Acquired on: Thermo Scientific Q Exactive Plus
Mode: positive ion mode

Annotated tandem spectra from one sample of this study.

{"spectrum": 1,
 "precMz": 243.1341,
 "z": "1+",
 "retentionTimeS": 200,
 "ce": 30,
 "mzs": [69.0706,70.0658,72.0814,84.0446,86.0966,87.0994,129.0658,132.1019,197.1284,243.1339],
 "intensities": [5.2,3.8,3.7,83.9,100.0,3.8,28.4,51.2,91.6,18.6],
 "annotation": ["C5H9+","C4H8N+","C4H10N+","C4H6NO+","C5H12N+","","C5H9N2O2+","C6H14NO2+","C10H17N2O2+ (CH2O2 lost)","C11H19N2O4+ (precursor)"]}
Call: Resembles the [M+H]+ spectrum of Pyroglutamylvaline (CC(C)C(NC(=O)C1CCC(=O)N1)C(=O)O, m/z 229.1183); the precursor differs by +CH2. 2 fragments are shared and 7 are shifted. So [M+H]+ of C11H18N2O4. Most simply one more CH2 (methylated form or homolog), position undetermined. Treat the relationship as a lead only.

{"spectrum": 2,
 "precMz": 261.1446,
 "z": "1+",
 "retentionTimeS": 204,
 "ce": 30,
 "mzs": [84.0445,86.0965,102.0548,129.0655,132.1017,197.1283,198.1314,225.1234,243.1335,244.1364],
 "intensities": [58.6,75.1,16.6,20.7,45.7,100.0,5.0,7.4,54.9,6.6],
 "annotation": ["C4H6NO+","C5H12N+","C4H8NO2+","C5H9N2O2+","C6H14NO2+","C10H17N2O2+ (CH2O2 + H2O lost)","","C11H17N2O3+ (2 H2O lost)","C11H19N2O4+ (H2O lost)",""]}
Call: C11H21N2O5+; most likely C11H20N2O5 as [M+H]+. No structure assigned. Likely class: Carboxylic acids and derivatives. Estimated probability 0.99.
Candidates for C11H20N2O5 [M+H]+, with the chance of each: glutamylisoleucine, CCC(C)C(NC(=O)C(N)CCC(=O)O)C(=O)O, p=0.43 | Glu-Leu, CC(C)CC(NC(=O)C(N)CCC(=O)O)C(=O)O, p=0.03 | gamma-Glu-Ile, CCC(C)C(NC(=O)CCC(N)C(=O)O)C(=O)O, p=0.03 | none of these, p=0.51

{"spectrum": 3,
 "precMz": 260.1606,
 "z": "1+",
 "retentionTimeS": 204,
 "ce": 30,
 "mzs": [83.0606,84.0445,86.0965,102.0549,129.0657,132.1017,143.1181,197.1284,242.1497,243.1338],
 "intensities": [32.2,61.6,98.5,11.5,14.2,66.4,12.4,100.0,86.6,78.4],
 "annotation": ["C4H7N2+","C4H6NO+","C5H12N+","C4H8NO2+","C5H9N2O2+","C6H14NO2+","","C10H17N2O2+ (CH5NO2 lost)","C11H20N3O3+ (H2O lost)","C11H19N2O4+ (NH3 lost)"]}
Call: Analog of gamma-Glutamylleucine (CC(C)CC(NC(=O)CCC(N)C(=O)O)C(=O)O); mass difference -0.9840, +HN -O. (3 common, 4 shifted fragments) That gives C11H21N3O4 ([M+H]+). The link is tentative.

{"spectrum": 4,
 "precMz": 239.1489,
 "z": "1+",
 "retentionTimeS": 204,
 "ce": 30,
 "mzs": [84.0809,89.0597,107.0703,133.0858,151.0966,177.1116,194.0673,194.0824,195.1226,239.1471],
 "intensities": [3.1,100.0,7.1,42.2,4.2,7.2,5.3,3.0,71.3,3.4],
 "annotation": ["","C4H9O2+","C4H11O3+","C6H13O3+","C6H15O4+ (C4H8O2 lost)","C8H17O4+ (C2H6O2 lost)","","","C8H19O5+ (C2H4O lost)","C10H23O6+ (precursor)"]}
Call: Ion formula C10H23O6+; adduct and structure open. Likely class: Organooxygen compounds. Estimated probability 1.00.

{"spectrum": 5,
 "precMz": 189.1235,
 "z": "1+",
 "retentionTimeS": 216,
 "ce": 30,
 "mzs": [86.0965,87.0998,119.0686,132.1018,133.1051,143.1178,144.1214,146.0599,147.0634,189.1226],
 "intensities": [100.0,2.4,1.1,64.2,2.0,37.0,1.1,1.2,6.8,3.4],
 "annotation": ["C5H12N+","","","C6H14NO2+ (C2H3NO lost)","","C7H15N2O+ (CH2O2 lost)","","","","C8H17N2O3+ (precursor)"]}
Call: C8H17N2O3+; most likely C8H16N2O3 as [M+H]+. No structure assigned. Likely class: Carboxylic acids and derivatives. Estimated probability 0.97.
Candidates for C8H16N2O3 [M+H]+, with the chance of each: Gly-Ile, CCC(C)C(NC(=O)CN)C(=O)O, p=0.15 | Gly-Leu, CC(C)CC(NC(=O)CN)C(=O)O, p=0.12 | none of these, p=0.73

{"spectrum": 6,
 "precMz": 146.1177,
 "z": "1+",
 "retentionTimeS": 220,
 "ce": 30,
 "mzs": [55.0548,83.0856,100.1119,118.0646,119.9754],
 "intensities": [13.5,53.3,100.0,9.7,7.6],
 "annotation": ["C4H7+ (C3H9NO2 lost)","C6H11+ (CH5NO2 lost)","C6H14N+ (CH2O2 lost)","",""]}
Call: Ion formula C7H16NO2+; adduct and structure open. Likely class: Carboxylic acids and derivatives. Estimated probability 1.00.

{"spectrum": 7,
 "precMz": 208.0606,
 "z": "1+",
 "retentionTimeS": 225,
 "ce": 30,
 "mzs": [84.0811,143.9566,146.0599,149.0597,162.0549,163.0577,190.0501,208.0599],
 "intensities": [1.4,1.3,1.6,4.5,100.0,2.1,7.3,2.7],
 "annotation": ["","","","C9H9O2+ (CHNO2 lost)","C9H8NO2+ (CH2O2 lost)","","C10H8NO3+ (H2O lost)","C10H10NO4+ (precursor)"]}
Call: C10H10NO4+; most likely C10H9NO4 as [M+H]+. No structure assigned. Estimated probability 0.91.

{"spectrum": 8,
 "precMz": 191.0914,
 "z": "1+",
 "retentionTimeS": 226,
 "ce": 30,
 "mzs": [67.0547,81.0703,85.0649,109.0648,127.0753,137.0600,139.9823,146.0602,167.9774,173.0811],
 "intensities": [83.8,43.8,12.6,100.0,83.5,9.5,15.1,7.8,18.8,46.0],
 "annotation": ["C5H7+","C6H9+","C5H9O+","C7H9O+ (CH6O4 lost)","C7H11O2+ (CH2O2 + H2O lost)","C8H9O2+ (3 H2O lost)","","","","C8H13O4+ (H2O lost)"]}
Call: Ion formula C8H15O5+; adduct and structure open. Estimated probability 0.99.

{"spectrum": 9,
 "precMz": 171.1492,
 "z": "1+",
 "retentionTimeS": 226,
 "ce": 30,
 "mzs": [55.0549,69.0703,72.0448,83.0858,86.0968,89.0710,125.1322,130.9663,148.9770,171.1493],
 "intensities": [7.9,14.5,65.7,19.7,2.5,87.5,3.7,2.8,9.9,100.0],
 "annotation": ["C4H7+","C5H9+","C3H6NO+ (C6H13N lost)","C6H11+ (C3H8N2O lost)","","C3H9N2O+ (C6H10 lost)","","","","C9H19N2O+ (precursor)"]}
Call: C9H19N2O+; most likely C9H18N2O as [M+H]+. No structure assigned. Estimated probability 0.89.
Candidates for C9H18N2O [M+H]+, with the chance of each: 3-Cyclohexyl-1,1-dimethylurea, CN(C)C(=O)NC1CCCCC1, p=0.28 | none of these, p=0.72

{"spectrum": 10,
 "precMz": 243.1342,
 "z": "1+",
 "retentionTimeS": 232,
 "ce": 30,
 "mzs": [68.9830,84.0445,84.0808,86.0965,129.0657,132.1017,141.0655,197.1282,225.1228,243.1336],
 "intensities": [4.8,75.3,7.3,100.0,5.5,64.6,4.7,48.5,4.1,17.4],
 "annotation": ["","C4H6NO+","C5H10N+","C5H12N+","C5H9N2O2+","C6H14NO2+","C6H9N2O2+","C10H17N2O2+ (CH2O2 lost)","C11H17N2O3+ (H2O lost)","C11H19N2O4+ (precursor)"]}
Call: C11H19N2O4+; most likely C11H18N2O4 as [M+H]+. No structure assigned. Likely class: Carboxylic acids and derivatives. Estimated probability 0.82.
Candidates for C11H18N2O4 [M+H]+, with the chance of each: 3-(5-butan-2-yl-3,6-dioxopiperazin-2-yl)propanoic acid, CCC(C)C1NC(=O)C(CCC(=O)O)NC1=O, p=0.05 | PyroglutamylIsoleucine, CCC(C)C(NC(=O)C1CCC(=O)N1)C(=O)O, p=0.05 | Pyroglutamylleucine, CC(C)CC(NC(=O)C1CCC(=O)N1)C(=O)O, p=0.05 | none of these, p=0.85

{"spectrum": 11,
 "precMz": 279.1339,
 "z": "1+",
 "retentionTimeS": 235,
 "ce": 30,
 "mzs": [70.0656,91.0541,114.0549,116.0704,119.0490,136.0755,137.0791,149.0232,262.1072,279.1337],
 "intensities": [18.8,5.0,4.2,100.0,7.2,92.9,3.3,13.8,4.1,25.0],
 "annotation": ["C4H8N+ pyrrolinium (proline/pyrrolidine immonium)","C7H7+ benzyl/tropylium","C5H8NO2+ from *N1CCCC1C(=O)O","C5H10NO2+ from *N1CCCC1C(=O)O","C8H7O+","C8H10NO+ tyrosine immonium","","C8H5O3+","C14H16NO4+ (NH3 lost)","C14H19N2O4+ (precursor)"]}
Call: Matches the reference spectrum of tyrosyl-proline. Formula C14H18N2O4, ion [M+H]+, structure NC(Cc1ccc(O)cc1)C(=O)N1CCCC1C(=O)O. Belongs to Organic acids and derivatives / Carboxylic acids and derivatives.

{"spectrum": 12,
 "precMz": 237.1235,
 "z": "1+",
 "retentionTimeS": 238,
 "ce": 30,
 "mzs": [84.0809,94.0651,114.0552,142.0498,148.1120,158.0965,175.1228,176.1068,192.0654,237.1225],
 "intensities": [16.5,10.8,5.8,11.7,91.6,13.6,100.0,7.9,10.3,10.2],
 "annotation": ["C5H10N+","C6H8N+","C5H8NO2+","C6H8NO3+ (C6H9N lost)","C10H14N+ (C2H3NO3 lost)","C11H12N+ (CH5NO3 lost)","C11H15N2+ (CH2O3 lost)","C11H14NO+ (CH3NO2 lost)","C10H10NO3+ (C2H7N lost)","C12H17N2O3+ (precursor)"]}
Call: Ion formula C12H17N2O3+; adduct and structure open. Estimated probability 1.00.
Candidates for C12H18N2O4 [M+H-H2O]+, with the chance of each: pyrraline, NC(CCCCn1c(C=O)ccc1CO)C(=O)O, p=0.25 | none of these, p=0.75
